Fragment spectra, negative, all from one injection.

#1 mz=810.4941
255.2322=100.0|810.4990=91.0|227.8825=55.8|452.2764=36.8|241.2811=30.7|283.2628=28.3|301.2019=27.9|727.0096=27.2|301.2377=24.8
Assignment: No confident match or formula. tR 254 s. Collision energy 25.

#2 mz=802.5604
279.2327=100.0 <C18H31O2->|255.2326=40.6 <C16H31O2->|742.5418=39.0|301.2329=30.3|465.3108=20.4|712.0718=18.7|732.5499=17.2|98.1111=16.1
Assignment: Head-group and chain ions give phosphatidylcholine: PC 16:0_18:2, C42H80NO8P, [M+HCOO]-. Double-bond positions are not determined. tR 226 s. Collision energy 25.

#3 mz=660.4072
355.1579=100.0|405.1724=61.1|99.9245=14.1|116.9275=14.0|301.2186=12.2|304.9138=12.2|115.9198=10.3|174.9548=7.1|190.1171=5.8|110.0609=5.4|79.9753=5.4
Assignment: Unassigned. tR 245 s. Collision energy 25.

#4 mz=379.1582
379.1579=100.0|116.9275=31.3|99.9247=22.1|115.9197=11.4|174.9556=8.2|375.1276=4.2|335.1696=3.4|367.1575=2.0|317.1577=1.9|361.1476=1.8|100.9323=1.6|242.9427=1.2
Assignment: Unknown. tR 234 s. Collision energy 25.

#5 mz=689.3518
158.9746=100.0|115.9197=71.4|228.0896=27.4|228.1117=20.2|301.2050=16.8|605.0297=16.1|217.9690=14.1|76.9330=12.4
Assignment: No confident match or formula. tR 239 s. Collision energy 25.

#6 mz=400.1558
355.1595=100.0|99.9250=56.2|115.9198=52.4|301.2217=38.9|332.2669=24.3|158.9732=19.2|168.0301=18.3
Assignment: Unassigned. tR 239 s. Collision energy 25.

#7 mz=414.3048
414.3044=100.0 <precursor>|148.0428=27.5 <C5H10NO2S->|366.3011=15.3 <C22H40NO3- (loss of CH4S)>|322.3113=5.1 <C21H40NO- (loss of C2H4O2S)>|308.2957=2.6 <C20H38NO->|370.3152=1.6 <C22H44NOS- (loss of CO2)>|159.8931=1.4
Assignment: N-Stearoyl Methionine, CCCCCCCCCCCCCCCCCC(=O)NC(CCSC)C(=O)O or a close isomer (C23H45NO3S, [M-H]-). Class: Carboxylic acids and derivatives. tR 248 s. Collision energy 25.
Ranked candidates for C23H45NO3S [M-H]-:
N-Stearoyl Methionine, CCCCCCCCCCCCCCCCCC(=O)NC(CCSC)C(=O)O (90%)
other (10%)

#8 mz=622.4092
337.3107=100.0 <C22H41O2->|562.3874=98.0 <C29H57NO7P- (loss of C2H4O2)>|301.2273=12.1|224.0695=8.9 <C7H15NO5P->|318.3216=6.1
Assignment: [M+HCOO]- of LPC 22:1, C30H60NO7P (rule-based lipid annotation). The chain is known only by its carbons and double bonds. tR 239 s. Collision energy 25.

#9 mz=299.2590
299.2587=100.0 <precursor>|253.2534=9.2 <C17H33O- (loss of CH2O2)>|239.0403=2.5|226.8251=2.5|196.9934=1.1|292.0166=0.9|262.9304=0.8
Assignment: Ion formula C18H35O3-; adduct and structure open. Class: Fatty Acyls. tR 234 s. Collision energy 25.

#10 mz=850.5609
327.2311=100.0 <C15H36O5P->|301.2380=95.1 <C17H33O4->|301.2009=92.4 <C16H29O5->|255.2327=87.6 <C16H31O2->|790.5444=81.3|174.9550=49.0
Assignment: [M+HCOO]- of PC 38:6, C46H80NO8P. tR 211 s. Collision energy 25.

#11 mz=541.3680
277.1225=100.0|281.2484=60.9 <C18H33O2->|130.0322=17.6 <C5H8NOS->|259.1119=17.2|146.0813=16.1 <C6H12NO3->|481.3117=12.6|217.1189=11.1 <C9H17N2O4->|128.0706=9.2 <C6H10NO2->|256.2361=8.4|255.2326=5.8 <C16H31O2->|351.3001=5.6|340.2681=4.3 <C20H38NOS->|280.2645=3.8|411.3048=3.8|199.1083=3.4
Assignment: Likely formula C29H54N2O5S ([M-H]-, ion C29H53N2O5S-). tR 218 s. Collision energy 25.

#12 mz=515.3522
277.1224=100.0|255.2326=81.9 <C16H31O2->|259.1118=28.5|130.0322=23.3 <C5H8NOS->|146.0813=14.4 <C6H12NO3->|128.0707=12.7 <C6H10NO2->|217.1189=10.5 <C9H17N2O4->|199.1077=5.5 <C9H15N2O3->|325.2859=4.8 <C19H37N2O2->|174.9550=4.6|314.2513=4.0|229.1013=3.5|147.0580=3.4
Assignment: Ion formula C27H51N2O5S-; adduct and structure open. tR 208 s. Collision energy 25.

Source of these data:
Acquired on: Thermo Q Exactive Plus Orbitrap
Method: negative mode, reversed phase C18
Run type: pooled QC
This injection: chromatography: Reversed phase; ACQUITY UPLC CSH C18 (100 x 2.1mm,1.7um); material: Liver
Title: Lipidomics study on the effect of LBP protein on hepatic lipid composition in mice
